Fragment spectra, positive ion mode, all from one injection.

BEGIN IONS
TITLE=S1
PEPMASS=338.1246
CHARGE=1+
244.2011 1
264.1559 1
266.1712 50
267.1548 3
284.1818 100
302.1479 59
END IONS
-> Not annotated. Retention time: 0.9 min.

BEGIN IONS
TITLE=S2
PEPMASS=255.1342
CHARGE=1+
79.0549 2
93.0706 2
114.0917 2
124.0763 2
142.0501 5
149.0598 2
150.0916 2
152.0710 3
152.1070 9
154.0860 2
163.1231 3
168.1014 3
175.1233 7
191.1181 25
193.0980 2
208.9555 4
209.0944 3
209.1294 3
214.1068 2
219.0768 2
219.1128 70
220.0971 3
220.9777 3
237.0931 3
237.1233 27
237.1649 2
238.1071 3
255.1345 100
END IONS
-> Composition C12H19N2O4+; not identified further. Confidence 1.00. Retention time: 1.3 min.
Assigned peaks: 142.0501 C6H8NO3+ (loss of C6H11NO); 152.1070 C9H14NO+ (loss of C3H5NO3); 163.1231 C10H15N2+ (loss of C2H4O4); 175.1233 C11H15N2+ (loss of CH4O4); 191.1181 C11H15N2O+ (loss of CH2O2 + H2O); 219.1128 C12H15N2O2+ (loss of 2 H2O); 220.0971 C12H14NO3+ (loss of H2O + NH3); 237.1233 C12H17N2O3+ (loss of H2O); 255.1345 C12H19N2O4+ precursor

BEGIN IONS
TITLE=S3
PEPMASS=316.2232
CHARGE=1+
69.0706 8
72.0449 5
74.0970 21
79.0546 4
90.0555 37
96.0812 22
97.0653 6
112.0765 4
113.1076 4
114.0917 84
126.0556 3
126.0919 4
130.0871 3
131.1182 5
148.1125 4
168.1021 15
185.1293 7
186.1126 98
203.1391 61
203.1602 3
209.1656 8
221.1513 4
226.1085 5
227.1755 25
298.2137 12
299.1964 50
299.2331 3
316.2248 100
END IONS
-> C15H30N3O4+; most likely C15H29N3O4 as [M+H]+. No structure assigned. Likely class: Carboxylic acids and derivatives. Confidence 0.96. Retention time: 1.2 min.
Candidates for C15H29N3O4 [M+H]+, with the chance of each: NCCCCCC(=O)NCCCCCC(=O)NCCC(=O)O (in silico) 21%; none of these 79%
Assigned peaks: 69.0706 C5H9+; 72.0449 C3H6NO+; 74.0970 C4H12N+; 79.0546 C6H7+; 90.0555 C3H8NO2+; 96.0812 C6H10N+; 97.0653 C6H9O+; 114.0917 C6H12NO+; 126.0919 C7H12NO+ (loss of C8H18N2O3); 131.1182 C6H15N2O+ (loss of C9H15NO3); 168.1021 C9H14NO2+ (loss of C6H16N2O2); 185.1293 C9H17N2O2+ (loss of C6H13NO2); 186.1126 C9H16NO3+ (loss of C6H14N2O); 203.1391 C9H19N2O3+ (loss of C6H11NO); 209.1656 C12H21N2O+ (loss of C3H9NO3); 227.1755 C12H23N2O2+ (loss of C3H7NO2); 298.2137 C15H28N3O3+ (loss of H2O); 316.2248 C15H30N3O4+ precursor

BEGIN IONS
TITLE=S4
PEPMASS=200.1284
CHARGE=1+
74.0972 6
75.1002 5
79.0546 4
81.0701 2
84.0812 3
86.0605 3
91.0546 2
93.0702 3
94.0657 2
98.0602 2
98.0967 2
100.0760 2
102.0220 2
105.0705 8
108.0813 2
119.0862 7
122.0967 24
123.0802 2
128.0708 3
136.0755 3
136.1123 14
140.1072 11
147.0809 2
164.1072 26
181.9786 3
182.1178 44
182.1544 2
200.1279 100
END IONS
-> Composition C10H18NO3+; not identified further. Confidence 0.99. Retention time: 0.8 min.
Assigned peaks: 74.0972 C4H12N+ (loss of C6H6O3); 79.0546 C6H7+ (loss of C4H11NO3); 81.0701 C6H9+ (loss of C4H9NO3); 84.0812 C5H10N+ (loss of C5H8O3); 86.0605 C4H8NO+ (loss of C6H10O2); 91.0546 C7H7+ (loss of C3H11NO3); 93.0702 C7H9+ (loss of C3H9NO3); 94.0657 C6H8N+ (loss of C4H10O3); 98.0602 C5H8NO+ (loss of C5H10O2); 98.0967 C6H12N+ (loss of C4H6O3); 100.0760 C5H10NO+ (loss of C5H8O2); 105.0705 C8H9+ (loss of C2H9NO3); 108.0813 C7H10N+ (loss of C3H8O3); 119.0862 C9H11+ (loss of CH7NO3); 122.0967 C8H12N+ (loss of C2H6O3); 123.0802 C8H11O+ (loss of C2H7NO2); 128.0708 C6H10NO2+ (loss of C4H8O); 136.0755 C8H10NO+ (loss of C2H8O2); 136.1123 C9H14N+ (loss of CH2O2 + H2O); 140.1072 C8H14NO+ (loss of C2H4O2); 147.0809 C10H11O+ (loss of 2 H2O + NH3); 164.1072 C10H14NO+ (loss of 2 H2O); 182.1178 C10H16NO2+ (loss of H2O); 200.1279 C10H18NO3+ precursor

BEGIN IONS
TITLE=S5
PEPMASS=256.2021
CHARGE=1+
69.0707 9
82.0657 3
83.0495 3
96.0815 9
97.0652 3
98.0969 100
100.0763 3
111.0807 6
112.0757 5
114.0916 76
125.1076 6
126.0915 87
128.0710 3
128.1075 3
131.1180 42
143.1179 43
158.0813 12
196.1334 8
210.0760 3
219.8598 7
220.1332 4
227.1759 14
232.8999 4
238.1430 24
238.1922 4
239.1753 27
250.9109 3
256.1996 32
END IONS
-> Composition C13H26N3O2+; not identified further. Confidence 0.94. Retention time: 1.2 min.
Assigned peaks: 69.0707 C5H9+ (loss of C8H17N3O2); 96.0815 C6H10N+ (loss of C7H16N2O2); 98.0969 C6H12N+ (loss of C7H14N2O2); 111.0807 C7H11O+ (loss of C6H15N3O); 112.0757 C6H10NO+ (loss of C7H16N2O); 114.0916 C6H12NO+ (loss of C7H14N2O); 125.1076 C7H13N2+ (loss of C6H13NO2); 126.0915 C7H12NO+ (loss of C6H14N2O); 131.1180 C6H15N2O+ (loss of C7H11NO); 143.1179 C7H15N2O+ (loss of C6H11NO); 196.1334 C11H18NO2+ (loss of C2H8N2); 227.1759 C12H23N2O2+ (loss of CH3N); 238.1922 C13H24N3O+ (loss of H2O); 239.1753 C13H23N2O2+ (loss of NH3)

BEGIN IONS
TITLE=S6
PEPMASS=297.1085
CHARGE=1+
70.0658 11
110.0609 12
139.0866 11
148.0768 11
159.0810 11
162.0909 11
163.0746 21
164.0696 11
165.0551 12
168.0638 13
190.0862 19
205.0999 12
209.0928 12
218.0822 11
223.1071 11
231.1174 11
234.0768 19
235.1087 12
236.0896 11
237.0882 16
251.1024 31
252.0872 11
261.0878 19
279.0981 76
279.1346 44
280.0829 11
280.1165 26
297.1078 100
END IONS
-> Composition C13H17N2O6+; not identified further. Confidence 1.00. Retention time: 1.0 min.
Assigned peaks: 70.0658 C4H8N+; 110.0609 C6H8NO+ (loss of C7H9NO5); 139.0866 C7H11N2O+ (loss of C6H6O5); 148.0768 C9H10NO+ (loss of C4H7NO5); 159.0810 C11H11O+ (loss of C2H6N2O5); 162.0909 C10H12NO+ (loss of C3H5NO5); 165.0551 C9H9O3+ (loss of C4H8N2O3); 190.0862 C11H12NO2+ (loss of C2H5NO4); 209.0928 C10H13N2O3+ (loss of C3H4O3); 218.0822 C12H12NO3+ (loss of CH5NO3); 234.0768 C12H12NO4+ (loss of CH5NO2); 235.1087 C12H15N2O3+ (loss of CH2O3); 237.0882 C11H13N2O4+ (loss of C2H4O2); 252.0872 C12H14NO5+ (loss of CH3NO); 261.0878 C13H13N2O4+ (loss of 2 H2O); 279.0981 C13H15N2O5+ (loss of H2O); 280.0829 C13H14NO6+ (loss of NH3); 297.1078 C13H17N2O6+ precursor

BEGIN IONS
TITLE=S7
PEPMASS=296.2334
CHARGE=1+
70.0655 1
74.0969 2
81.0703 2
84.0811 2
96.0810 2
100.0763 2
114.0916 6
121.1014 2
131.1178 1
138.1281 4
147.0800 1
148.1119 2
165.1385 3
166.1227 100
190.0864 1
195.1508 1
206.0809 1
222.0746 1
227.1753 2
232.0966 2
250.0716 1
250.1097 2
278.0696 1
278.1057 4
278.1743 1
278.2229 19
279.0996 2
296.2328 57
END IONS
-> Composition C16H30N3O2+; not identified further. Confidence 0.95. Retention time: 1.3 min.
Assigned peaks: 114.0916 C6H12NO+ (loss of C10H18N2O); 166.1227 C10H16NO+ (loss of C6H14N2O); 278.2229 C16H28N3O+ (loss of H2O); 296.2328 C16H30N3O2+ precursor

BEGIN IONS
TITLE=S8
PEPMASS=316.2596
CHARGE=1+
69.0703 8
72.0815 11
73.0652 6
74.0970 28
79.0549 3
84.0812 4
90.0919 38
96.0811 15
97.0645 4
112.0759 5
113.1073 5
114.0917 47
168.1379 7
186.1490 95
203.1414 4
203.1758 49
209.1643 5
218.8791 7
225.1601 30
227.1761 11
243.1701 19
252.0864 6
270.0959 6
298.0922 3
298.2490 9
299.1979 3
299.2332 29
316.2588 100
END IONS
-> C16H34N3O3+; most likely C16H33N3O3 as [M+H]+. No structure assigned. Confidence 0.87. Retention time: 1.4 min.
Assigned peaks: 69.0703 C5H9+; 72.0815 C4H10N+; 73.0652 C4H9O+; 74.0970 C4H12N+; 84.0812 C5H10N+; 90.0919 C4H12NO+; 96.0811 C6H10N+; 97.0645 C6H9O+; 112.0759 C6H10NO+; 113.1073 C6H13N2+; 114.0917 C6H12NO+; 168.1379 C10H18NO+ (loss of C6H16N2O2); 186.1490 C10H20NO2+ (loss of C6H14N2O); 203.1758 C10H23N2O2+ (loss of C6H11NO); 227.1761 C12H23N2O2+ (loss of C4H11NO); 298.2490 C16H32N3O2+ (loss of H2O); 299.2332 C16H31N2O3+ (loss of NH3); 316.2588 C16H34N3O3+ precursor

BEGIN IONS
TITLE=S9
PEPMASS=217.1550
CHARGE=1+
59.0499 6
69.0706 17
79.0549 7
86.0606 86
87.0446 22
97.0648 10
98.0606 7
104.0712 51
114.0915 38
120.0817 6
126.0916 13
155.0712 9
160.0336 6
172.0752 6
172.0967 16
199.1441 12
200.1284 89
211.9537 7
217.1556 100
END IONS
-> C10H21N2O3+; most likely C10H20N2O3 as [M+H]+. No structure assigned. Likely class: Carboxylic acids and derivatives. Confidence 0.98. Retention time: 0.8 min.
Candidates for C10H20N2O3 [M+H]+, with the chance of each: 4-(6-aminohexanoylamino)butanoic acid, NCCCCCC(=O)NCCCC(=O)O (in silico) 17%; none of these 83%
Assigned peaks: 59.0499 C3H7O+ (loss of C7H14N2O2); 69.0706 C5H9+ (loss of C5H12N2O3); 79.0549 C6H7+ (loss of C4H14N2O3); 86.0606 C4H8NO+ (loss of C6H13NO2); 87.0446 C4H7O2+ (loss of C6H14N2O); 97.0648 C6H9O+ (loss of C4H12N2O2); 98.0606 C5H8NO+ (loss of C5H13NO2); 104.0712 C4H10NO2+ (loss of C6H11NO); 114.0915 C6H12NO+ (loss of C4H9NO2); 120.0817 C8H10N+ (loss of C2H11NO3); 126.0916 C7H12NO+ (loss of C3H9NO2); 172.0967 C8H14NO3+ (loss of C2H7N); 199.1441 C10H19N2O2+ (loss of H2O); 200.1284 C10H18NO3+ (loss of NH3); 217.1556 C10H21N2O3+ precursor

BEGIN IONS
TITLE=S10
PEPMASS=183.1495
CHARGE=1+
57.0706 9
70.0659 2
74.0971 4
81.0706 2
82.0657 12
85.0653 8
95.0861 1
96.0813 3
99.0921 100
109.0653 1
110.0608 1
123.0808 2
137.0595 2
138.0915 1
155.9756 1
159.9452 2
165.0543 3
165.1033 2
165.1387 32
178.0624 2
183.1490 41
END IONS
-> Composition C10H19N2O+; not identified further. Confidence 0.99. Retention time: 1.1 min.
Assigned peaks: 57.0706 C4H9+ (loss of C6H10N2O); 82.0657 C5H8N+ (loss of C5H11NO); 85.0653 C5H9O+ (loss of C5H10N2); 99.0921 C5H11N2+ (loss of C5H8O); 165.1387 C10H17N2+ (loss of H2O); 183.1490 C10H19N2O+ precursor

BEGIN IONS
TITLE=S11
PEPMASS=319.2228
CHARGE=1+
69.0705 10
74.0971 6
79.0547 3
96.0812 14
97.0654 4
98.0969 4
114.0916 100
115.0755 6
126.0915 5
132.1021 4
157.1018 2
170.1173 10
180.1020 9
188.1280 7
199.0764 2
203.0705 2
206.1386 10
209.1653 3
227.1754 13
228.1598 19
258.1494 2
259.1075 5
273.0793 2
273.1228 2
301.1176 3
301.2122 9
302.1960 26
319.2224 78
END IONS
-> C15H31N2O5+; most likely C15H30N2O5 as [M+H]+. No structure assigned. Likely class: Fatty Acyls. Confidence 0.98. Retention time: 1.4 min.
Candidates for C15H30N2O5 [M+H]+, with the chance of each: NCCCCCC(=O)NCCCCCC(=O)OCC(O)CO (in silico) 21%; none of these 79%
Assigned peaks: 69.0705 C5H9+; 74.0971 C4H12N+; 96.0812 C6H10N+; 114.0916 C6H12NO+; 115.0755 C6H11O2+; 126.0915 C7H12NO+ (loss of C8H19NO4); 170.1173 C9H16NO2+ (loss of C6H15NO3); 188.1280 C9H18NO3+ (loss of C6H13NO2); 206.1386 C9H20NO4+ (loss of C6H11NO); 227.1754 C12H23N2O2+ (loss of C3H8O3); 228.1598 C12H22NO3+ (loss of C3H9NO2); 319.2224 C15H31N2O5+ precursor

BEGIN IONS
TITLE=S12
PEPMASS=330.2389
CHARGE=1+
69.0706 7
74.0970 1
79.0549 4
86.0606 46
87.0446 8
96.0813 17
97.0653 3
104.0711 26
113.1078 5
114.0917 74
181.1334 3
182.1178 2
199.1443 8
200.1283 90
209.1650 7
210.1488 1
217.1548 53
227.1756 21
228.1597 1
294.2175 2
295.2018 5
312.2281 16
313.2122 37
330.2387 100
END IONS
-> C16H32N3O4+; most likely C16H31N3O4 as [M+H]+. No structure assigned. Likely class: Carboxylic acids and derivatives. Confidence 1.00. Retention time: 1.4 min.
Candidates for C16H31N3O4 [M+H]+, with the chance of each: NCCCCCC(=O)NCCCCCC(=O)NCCCC(=O)O (in silico) 21%; none of these 79%
Assigned peaks: 69.0706 C5H9+; 79.0549 C6H7+; 86.0606 C4H8NO+; 87.0446 C4H7O2+; 96.0813 C6H10N+; 104.0711 C4H10NO2+; 113.1078 C6H13N2+; 114.0917 C6H12NO+; 199.1443 C10H19N2O2+ (loss of C6H13NO2); 200.1283 C10H18NO3+ (loss of C6H14N2O); 209.1650 C12H21N2O+ (loss of C4H11NO3); 217.1548 C10H21N2O3+ (loss of C6H11NO); 227.1756 C12H23N2O2+ (loss of C4H9NO2); 295.2018 C16H27N2O3+ (loss of H2O + NH3); 330.2387 C16H32N3O4+ precursor

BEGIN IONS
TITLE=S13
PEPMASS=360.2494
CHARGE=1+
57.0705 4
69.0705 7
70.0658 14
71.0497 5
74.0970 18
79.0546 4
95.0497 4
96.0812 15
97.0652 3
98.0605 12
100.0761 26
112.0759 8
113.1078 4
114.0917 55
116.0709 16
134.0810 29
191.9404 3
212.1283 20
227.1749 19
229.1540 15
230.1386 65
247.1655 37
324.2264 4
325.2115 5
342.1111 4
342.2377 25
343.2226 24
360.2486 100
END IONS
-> C17H34N3O5+; most likely C17H33N3O5 as [M+H]+. No structure assigned. Confidence 0.98. Retention time: 1.3 min.
Assigned peaks: 57.0705 C4H9+; 69.0705 C5H9+; 70.0658 C4H8N+; 71.0497 C4H7O+; 74.0970 C4H12N+; 79.0546 C6H7+; 95.0497 C6H7O+; 96.0812 C6H10N+; 97.0652 C6H9O+; 98.0605 C5H8NO+; 100.0761 C5H10NO+; 112.0759 C6H10NO+; 113.1078 C6H13N2+; 114.0917 C6H12NO+; 116.0709 C5H10NO2+; 134.0810 C5H12NO3+; 212.1283 C11H18NO3+ (loss of C6H16N2O2); 230.1386 C11H20NO4+ (loss of C6H14N2O); 247.1655 C11H23N2O4+ (loss of C6H11NO); 360.2486 C17H34N3O5+ precursor

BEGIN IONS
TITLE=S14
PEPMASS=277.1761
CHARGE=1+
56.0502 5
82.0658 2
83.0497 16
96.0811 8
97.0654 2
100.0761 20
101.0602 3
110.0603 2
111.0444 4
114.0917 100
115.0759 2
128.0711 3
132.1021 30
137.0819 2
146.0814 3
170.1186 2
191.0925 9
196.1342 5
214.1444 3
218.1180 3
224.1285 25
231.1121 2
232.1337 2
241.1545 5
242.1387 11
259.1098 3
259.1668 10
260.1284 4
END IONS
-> Best ion formula, uncertain: C12H25N2O5+. Confidence 0.65. Retention time: 0.9 min.
Candidates for C12H21NO5 [M+NH4]+, with the chance of each: 6-(5-carboxypentylamino)-6-oxohexanoic acid, O=C(O)CCCCCNC(=O)CCCCC(=O)O 29%; none of these 71%
Assigned peaks: 56.0502 C3H6N+; 83.0497 C5H7O+ (loss of C7H18N2O4); 96.0811 C6H10N+ (loss of C6H15NO5); 100.0761 C5H10NO+ (loss of C7H15NO4); 111.0444 C6H7O2+ (loss of C6H18N2O3); 114.0917 C6H12NO+ (loss of C6H13NO4); 132.1021 C6H14NO2+ (loss of C6H11NO3); 191.0925 C8H15O5+ (loss of C4H10N2); 196.1342 C11H18NO2+ (loss of CH7NO3); 224.1285 C12H18NO3+ (loss of 2 H2O + NH3); 242.1387 C12H20NO4+ (loss of H2O + NH3); 259.1668 C12H23N2O4+ (loss of H2O)

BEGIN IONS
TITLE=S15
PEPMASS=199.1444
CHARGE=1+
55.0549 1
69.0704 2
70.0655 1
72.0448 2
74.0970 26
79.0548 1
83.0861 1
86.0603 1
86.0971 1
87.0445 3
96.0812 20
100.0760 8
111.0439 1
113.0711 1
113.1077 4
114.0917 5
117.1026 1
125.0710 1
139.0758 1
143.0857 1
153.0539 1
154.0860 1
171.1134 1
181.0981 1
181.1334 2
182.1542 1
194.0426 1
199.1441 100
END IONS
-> Composition C10H19N2O2+; not identified further. Confidence 0.97. Retention time: 1.2 min.
Assigned peaks: 69.0704 C5H9+ (loss of C5H10N2O2); 72.0448 C3H6NO+ (loss of C7H13NO); 74.0970 C4H12N+ (loss of C6H7NO2); 79.0548 C6H7+ (loss of C4H12N2O2); 83.0861 C6H11+ (loss of C4H8N2O2); 86.0603 C4H8NO+ (loss of C6H11NO); 87.0445 C4H7O2+ (loss of C6H12N2); 96.0812 C6H10N+ (loss of C4H9NO2); 100.0760 C5H10NO+ (loss of C5H9NO); 113.1077 C6H13N2+ (loss of C4H6O2); 114.0917 C6H12NO+ (loss of C4H7NO); 181.1334 C10H17N2O+ (loss of H2O); 199.1441 C10H19N2O2+ precursor

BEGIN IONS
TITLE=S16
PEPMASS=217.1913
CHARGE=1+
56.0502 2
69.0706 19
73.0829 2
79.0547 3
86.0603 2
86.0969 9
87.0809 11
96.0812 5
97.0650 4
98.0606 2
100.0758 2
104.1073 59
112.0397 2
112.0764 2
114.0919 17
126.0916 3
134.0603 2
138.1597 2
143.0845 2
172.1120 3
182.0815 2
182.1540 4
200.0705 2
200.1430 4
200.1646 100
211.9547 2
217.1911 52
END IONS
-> C11H25N2O2+; most likely C11H24N2O2 as [M+H]+. No structure assigned. Confidence 1.00. Retention time: 0.9 min.
Candidates for C11H24N2O2 [M+H]+, with the chance of each: 6-amino-N-(5-hydroxypentyl)hexanamide, NCCCCCC(=O)NCCCCCO 39%; 5-amino-N-(5-hydroxypentyl)hexanamide, CC(N)CCCC(=O)NCCCCCO 4%; none of these 57%
Assigned peaks: 69.0706 C5H9+ (loss of C6H16N2O2); 86.0969 C5H12N+ (loss of C6H13NO2); 87.0809 C5H11O+ (loss of C6H14N2O); 96.0812 C6H10N+ (loss of C5H15NO2); 104.1073 C5H14NO+ (loss of C6H11NO); 114.0919 C6H12NO+ (loss of C5H13NO); 200.1646 C11H22NO2+ (loss of NH3); 217.1911 C11H25N2O2+ precursor

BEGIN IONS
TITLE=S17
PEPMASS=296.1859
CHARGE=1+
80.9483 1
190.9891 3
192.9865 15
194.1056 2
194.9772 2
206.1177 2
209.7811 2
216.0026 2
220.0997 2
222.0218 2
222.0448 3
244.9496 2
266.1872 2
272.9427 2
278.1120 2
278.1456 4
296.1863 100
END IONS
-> No annotation. Retention time: 0.9 min.

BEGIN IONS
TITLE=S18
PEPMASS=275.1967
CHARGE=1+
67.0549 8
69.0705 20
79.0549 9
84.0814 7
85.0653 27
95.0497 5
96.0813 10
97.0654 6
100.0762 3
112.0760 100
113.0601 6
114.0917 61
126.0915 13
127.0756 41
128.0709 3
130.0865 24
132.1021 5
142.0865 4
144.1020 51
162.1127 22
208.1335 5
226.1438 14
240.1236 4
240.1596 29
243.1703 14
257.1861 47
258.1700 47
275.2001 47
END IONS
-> C13H27N2O4+; most likely C13H26N2O4 as [M+H]+. No structure assigned. Confidence 0.90. Retention time: 1.3 min.
Assigned peaks: 67.0549 C5H7+; 69.0705 C5H9+; 79.0549 C6H7+ (loss of C7H20N2O4); 84.0814 C5H10N+ (loss of C8H17NO4); 85.0653 C5H9O+ (loss of C8H18N2O3); 95.0497 C6H7O+ (loss of C7H20N2O3); 96.0813 C6H10N+ (loss of C7H17NO4); 97.0654 C6H9O+ (loss of C7H18N2O3); 112.0760 C6H10NO+ (loss of C7H17NO3); 113.0601 C6H9O2+ (loss of C7H18N2O2); 114.0917 C6H12NO+ (loss of C7H15NO3); 126.0915 C7H12NO+ (loss of C6H15NO3); 127.0756 C7H11O2+ (loss of C6H16N2O2); 130.0865 C6H12NO2+ (loss of C7H15NO2); 132.1021 C6H14NO2+ (loss of C7H13NO2); 142.0865 C7H12NO2+ (loss of C6H15NO2); 144.1020 C7H14NO2+ (loss of C6H13NO2); 162.1127 C7H16NO3+ (loss of C6H11NO); 208.1335 C12H18NO2+ (loss of CH9NO2); 226.1438 C12H20NO3+ (loss of CH7NO); 240.1596 C13H22NO3+ (loss of H2O + NH3); 243.1703 C12H23N2O3+ (loss of CH4O); 257.1861 C13H25N2O3+ (loss of H2O); 258.1700 C13H24NO4+ (loss of NH3); 275.2001 C13H27N2O4+ precursor

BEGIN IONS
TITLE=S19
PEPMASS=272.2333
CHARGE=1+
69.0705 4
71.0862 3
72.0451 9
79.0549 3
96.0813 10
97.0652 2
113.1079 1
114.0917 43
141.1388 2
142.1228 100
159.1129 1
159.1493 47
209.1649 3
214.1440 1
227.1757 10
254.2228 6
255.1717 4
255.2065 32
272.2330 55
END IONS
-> C14H30N3O2+; most likely C14H29N3O2 as [M+H]+. No structure assigned. Confidence 0.95. Retention time: 1.4 min.
Candidates for C14H29N3O2 [M+H]+, with the chance of each: CN(C)C(=O)CCCCCNC(=O)CCCCCN (in silico) 10%; 6-amino-N-[6-(ethylamino)-6-oxohexyl]hexanamide, CCNC(=O)CCCCCNC(=O)CCCCCN 9%; none of these 81%
Assigned peaks: 69.0705 C5H9+; 72.0451 C3H6NO+; 96.0813 C6H10N+ (loss of C8H20N2O2); 114.0917 C6H12NO+ (loss of C8H18N2O); 142.1228 C8H16NO+ (loss of C6H14N2O); 159.1493 C8H19N2O+ (loss of C6H11NO); 227.1757 C12H23N2O2+ (loss of C2H7N); 254.2228 C14H28N3O+ (loss of H2O); 272.2330 C14H30N3O2+ precursor

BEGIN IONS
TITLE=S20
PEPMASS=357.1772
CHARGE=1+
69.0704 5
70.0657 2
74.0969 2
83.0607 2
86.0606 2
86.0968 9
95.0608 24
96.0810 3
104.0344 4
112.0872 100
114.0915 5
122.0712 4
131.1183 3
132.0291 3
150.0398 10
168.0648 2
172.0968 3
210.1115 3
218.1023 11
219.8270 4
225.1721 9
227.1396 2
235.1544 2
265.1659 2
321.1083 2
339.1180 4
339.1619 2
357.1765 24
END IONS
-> C15H25N4O6+; most likely C15H24N4O6 as [M+H]+. No structure assigned. Likely class: Carboxylic acids and derivatives. Confidence 0.97. Retention time: 1.0 min.
Candidates for C15H24N4O6 [M+H]+, with the chance of each: CCC(C)C(NC(=O)C(O)C(O)C(=O)O)C(=O)NCCc1cnc[nH]1 (in silico) 15%; none of these 85%
Assigned peaks: 69.0704 C5H9+; 86.0968 C5H12N+; 95.0608 C5H7N2+; 104.0344 C3H6NO3+; 112.0872 C5H10N3+; 122.0712 C6H8N3+; 150.0398 C4H8NO5+; 218.1023 C9H16NO5+ (loss of C6H9N3O); 225.1721 C11H21N4O+ (loss of C4H4O5); 357.1765 C15H25N4O6+ precursor

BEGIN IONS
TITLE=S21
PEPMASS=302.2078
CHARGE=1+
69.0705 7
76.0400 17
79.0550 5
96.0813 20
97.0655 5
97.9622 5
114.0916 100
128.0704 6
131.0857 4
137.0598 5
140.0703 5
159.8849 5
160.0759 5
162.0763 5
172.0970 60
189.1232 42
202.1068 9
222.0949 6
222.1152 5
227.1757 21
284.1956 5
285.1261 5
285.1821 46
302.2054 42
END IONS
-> C14H28N3O4+; most likely C14H27N3O4 as [M+H]+. No structure assigned. Likely class: Carboxylic acids and derivatives. Confidence 0.98. Retention time: 1.0 min.
Candidates for C14H27N3O4 [M+H]+, with the chance of each: NCCCCCC(=O)NCCCCCC(=O)NCC(=O)O (in silico) 24%; none of these 76%
Assigned peaks: 69.0705 C5H9+; 76.0400 C2H6NO2+; 79.0550 C6H7+; 96.0813 C6H10N+; 97.0655 C6H9O+; 114.0916 C6H12NO+ (loss of C8H16N2O3); 128.0704 C6H10NO2+ (loss of C8H18N2O2); 131.0857 C10H11+ (loss of C4H17N3O4); 137.0598 C8H9O2+ (loss of C6H19N3O2); 140.0703 C7H10NO2+ (loss of C7H18N2O2); 160.0759 C10H10NO+ (loss of C4H18N2O3); 162.0763 C6H12NO4+ (loss of C8H16N2); 172.0970 C8H14NO3+ (loss of C6H14N2O); 189.1232 C8H17N2O3+ (loss of C6H11NO); 227.1757 C12H23N2O2+ (loss of C2H5NO2); 285.1821 C14H25N2O4+ (loss of NH3); 302.2054 C14H28N3O4+ precursor

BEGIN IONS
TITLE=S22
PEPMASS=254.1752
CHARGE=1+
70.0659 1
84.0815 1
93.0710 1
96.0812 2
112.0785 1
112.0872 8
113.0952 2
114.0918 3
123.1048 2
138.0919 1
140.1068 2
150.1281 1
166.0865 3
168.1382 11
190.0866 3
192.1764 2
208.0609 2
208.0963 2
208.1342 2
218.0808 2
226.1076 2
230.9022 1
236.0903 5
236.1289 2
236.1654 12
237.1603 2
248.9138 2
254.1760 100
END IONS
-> Composition C14H24NO3+; not identified further. Confidence 0.91. Retention time: 1.3 min.
Assigned peaks: 70.0659 C4H8N+ (loss of C10H16O3); 84.0815 C5H10N+ (loss of C9H14O3); 93.0710 C7H9+ (loss of C7H15NO3); 96.0812 C6H10N+ (loss of C8H14O3); 114.0918 C6H12NO+ (loss of C8H12O2); 138.0919 C8H12NO+ (loss of C6H12O2); 140.1068 C8H14NO+ (loss of C6H10O2); 150.1281 C10H16N+ (loss of C4H8O3); 166.0865 C9H12NO2+ (loss of C5H12O); 168.1382 C10H18NO+ (loss of C4H6O2); 208.1342 C12H18NO2+ (loss of C2H6O); 236.1654 C14H22NO2+ (loss of H2O); 254.1760 C14H24NO3+ precursor

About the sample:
Source given for the study: environmental samples
Acquired on: Q Exactive HF
Preparation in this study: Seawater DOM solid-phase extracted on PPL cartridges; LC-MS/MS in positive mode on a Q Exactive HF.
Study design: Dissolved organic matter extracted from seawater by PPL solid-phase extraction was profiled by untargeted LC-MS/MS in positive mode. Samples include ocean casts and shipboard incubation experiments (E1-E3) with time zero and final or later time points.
Setting: incubation experiment E1
Method: LC-MS/MS positive mode, Q Exactive HF
Material: seawater dissolved organic matter
Extract: PPL solid-phase extraction
Study: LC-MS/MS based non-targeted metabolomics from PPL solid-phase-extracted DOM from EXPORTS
Keywords: DOM, LC-MS/MS
Repository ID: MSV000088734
